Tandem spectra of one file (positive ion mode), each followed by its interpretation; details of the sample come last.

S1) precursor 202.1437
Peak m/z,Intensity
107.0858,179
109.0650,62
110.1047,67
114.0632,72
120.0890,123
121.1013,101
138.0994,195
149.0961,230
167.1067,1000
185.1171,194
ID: Likely formula C10H16O3 ([M+NH4]+, ion C10H20NO3+). Retention 242 s.

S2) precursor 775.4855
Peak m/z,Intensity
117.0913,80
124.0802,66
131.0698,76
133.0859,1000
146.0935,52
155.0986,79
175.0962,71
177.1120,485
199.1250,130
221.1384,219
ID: No annotation. Retention 265 s.

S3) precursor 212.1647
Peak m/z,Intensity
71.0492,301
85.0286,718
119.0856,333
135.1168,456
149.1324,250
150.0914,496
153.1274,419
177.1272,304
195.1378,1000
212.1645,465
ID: The ion is C12H22NO2+. Retention 278 s.

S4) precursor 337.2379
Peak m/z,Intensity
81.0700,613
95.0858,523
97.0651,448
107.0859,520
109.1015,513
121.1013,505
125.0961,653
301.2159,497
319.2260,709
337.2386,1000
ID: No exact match. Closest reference: FA 18:4;O ([M+H]+ 293.2111), shifted by +44.0262 (+C2H4O). Ion C20H33O4+, neutral C20H32O4. The link is tentative. Retention 291 s.

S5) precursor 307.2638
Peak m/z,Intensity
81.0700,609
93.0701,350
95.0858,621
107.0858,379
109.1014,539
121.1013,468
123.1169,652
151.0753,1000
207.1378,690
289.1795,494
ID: The ion is C20H35O2+. Retention 293 s.

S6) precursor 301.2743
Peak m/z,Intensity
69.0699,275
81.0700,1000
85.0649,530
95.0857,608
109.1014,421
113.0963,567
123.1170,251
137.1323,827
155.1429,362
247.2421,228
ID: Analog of FA 18:1; mass difference +18.0106, +H2O. Ion formula C18H37O3+. The scaffold is a hypothesis. Retention 317 s.

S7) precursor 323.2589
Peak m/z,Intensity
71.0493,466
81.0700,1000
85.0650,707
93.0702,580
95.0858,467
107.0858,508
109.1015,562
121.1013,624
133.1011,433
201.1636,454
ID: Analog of Androstane-3,17-diol (CC12CCC3C(CCC4CC(O)CCC43C)C1CCC2O); mass difference +30.0106, +CH2O. Ion C20H35O3+, neutral C20H34O3. The link is tentative. Retention 333 s.

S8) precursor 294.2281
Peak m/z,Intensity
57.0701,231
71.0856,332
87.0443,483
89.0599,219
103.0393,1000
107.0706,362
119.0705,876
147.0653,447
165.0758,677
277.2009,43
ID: Likely formula C14H28O5 ([M+NH4]+, ion C14H32NO5+). Retention 413 s.
Candidates for C14H28O5 [M+NH4]+, with the chance of each: CCCCCCCCOC(=O)COCCOCCO (in silico) 0.13; 2-[2-(2-octoxyethoxy)ethoxy]acetic acid, CCCCCCCCOCCOCCOCC(=O)O 0.04; none of these 0.83

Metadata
Organism listed for the study: Cyanobacteria
Acquired on: Q Exactive
Study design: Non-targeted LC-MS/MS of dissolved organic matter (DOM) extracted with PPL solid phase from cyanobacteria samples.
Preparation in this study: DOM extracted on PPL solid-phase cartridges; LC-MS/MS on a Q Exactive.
Extract: PPL solid phase extraction
Material: dissolved organic matter PPL extract
Project: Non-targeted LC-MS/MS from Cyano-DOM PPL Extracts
